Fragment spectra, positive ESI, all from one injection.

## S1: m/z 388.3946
strong (>30%): 91.0544 [C7H7+] 388.3946 [C27H50N+ (precursor)]
medium (5-30%): 296.3318 [C20H42N+ (C7H8 lost)]
weak (<5%): 89.0598 119.0859 133.0860
N-Benzyldimethylstearyl ammonium, CCCCCCCCCCCCCCCCCC[N+](C)(C)Cc1ccccc1 or a close isomer (C27H50N, [M]+). Confidence 0.99. Observed at 604 s.
Possible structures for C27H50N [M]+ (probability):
- N-Benzyldimethylstearyl ammonium, CCCCCCCCCCCCCCCCCC[N+](C)(C)Cc1ccccc1: 0.99
- not listed: 0.01

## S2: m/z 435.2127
strong (>30%): 321.1444 [C12H27NaO6P+ (C6H10O2 lost)]
medium (5-30%): 115.0755 [C6H11O2+] 146.9820 [C2H5NaO4P+] 203.0443 [C6H13NaO4P+] 221.0554 [C6H15NaO5P+] 435.2151 [C18H37NaO8P+ (precursor)]
Ion C18H37NaO8P+, likely [M+Na]+ of C18H37O8P; structure open. Confidence 0.98. Observed at 611 s.
Possible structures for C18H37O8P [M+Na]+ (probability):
- bis(2-butoxyethyl) 2-(4-oxobutoxy)ethyl phosphate, CCCCOCCOP(=O)(OCCOCCCC)OCCOCCCC=O: 0.11
- CCCCOCCOP(=O)(OCCOCCCC)OCCOC(=O)CCC (in silico): 0.08
- CCCCOCCOP(=O)(OCCOCCCC)OCCOC(=O)C(C)C (in silico): 0.03
- not listed: 0.78

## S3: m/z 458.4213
strong (>30%): 339.3265 [C22H43O2+ (C5H13NO2 lost)]
medium (5-30%): 115.0756 [C6H11O2+] 458.4217 [C27H56NO4+ (precursor)]
Ion formula C27H56NO4+; adduct and structure open. Confidence 0.93. Observed at 611 s.

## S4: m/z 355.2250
strong (>30%): 199.0735 [C6H16O5P+ (C10H20O lost)] 324.3265
medium (5-30%): 82.9449 83.0859 [C6H11+] 89.0600 [C4H9O2+] 95.0851 [C7H11+] 98.9843 [H4O4P+] 101.0965 [C6H13O+] 107.9667 109.1015 [C8H13+] 117.0548 [C5H9O3+] 143.0110 [C2H8O5P+] 187.7946 239.9451 245.1566 255.1355 [C10H24O5P+ (C6H12O lost)] 299.1636 303.2881 308.9017 338.3436 355.2272 [C16H36O6P+ (precursor)]
Ion C16H36O6P+, likely [M+H]+ of C16H35O6P; structure open. Confidence 0.93. Observed at 622 s.
Possible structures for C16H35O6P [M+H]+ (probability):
- CCCCOCCOP(=O)(OCCCC)OCCOCCCC (in silico): 0.22
- not listed: 0.78

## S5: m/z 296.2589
strong (>30%): 81.0702 [C6H9+] 83.0858 [C6H11+] 93.0701 [C7H9+] 95.0857 [C7H11+] 107.0858 [C8H11+ (C10H23NO2 lost)] 109.1015 [C8H13+ (C10H21NO2 lost)] 121.1014 [C9H13+ (C9H21NO2 lost)] 127.1120 [C8H15O+ (C10H19NO lost)] 135.1171 [C10H15+ (C8H19NO2 lost)] 149.1328 [C11H17+ (C7H17NO2 lost)] 169.1227 [C10H17O2+ (C8H17N lost)] 233.2270 [C17H29+ (CH5NO2 lost)] 261.2218 [C18H29O+ (H2O + NH3 lost)] 279.2326 [C18H31O2+ (NH3 lost)] 296.2592 [C18H34NO2+ (precursor)]
medium (5-30%): 79.0545 [C6H7+] 97.0649 [C6H9O+ (C12H25NO lost)] 97.1014 [C7H13+ (C11H21NO2 lost)] 119.0858 [C9H11+ (C9H23NO2 lost)] 123.1171 [C9H15+ (C9H19NO2 lost)] 137.0966 [C9H13O+ (C9H21NO lost)] 137.1328 [C10H17+ (C8H17NO2 lost)] 139.0755 [C8H11O2+ (C10H23N lost)] 151.1485 [C11H19+ (C7H15NO2 lost)] 153.1276 [C10H17O+ (C8H17NO lost)] 167.1433 [C11H19O+ (C7H15NO lost)] 173.1326 243.2112 [C18H27+ (2 H2O + NH3 lost)]
Ion formula C18H34NO2+; adduct and structure open. Confidence 0.98. Observed at 623 s.

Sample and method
Acquired on: Q Exactive
Study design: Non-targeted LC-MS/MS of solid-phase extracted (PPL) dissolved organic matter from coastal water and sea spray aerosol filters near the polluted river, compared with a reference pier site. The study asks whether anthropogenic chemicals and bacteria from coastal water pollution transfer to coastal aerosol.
This injection: run type: blank
Study: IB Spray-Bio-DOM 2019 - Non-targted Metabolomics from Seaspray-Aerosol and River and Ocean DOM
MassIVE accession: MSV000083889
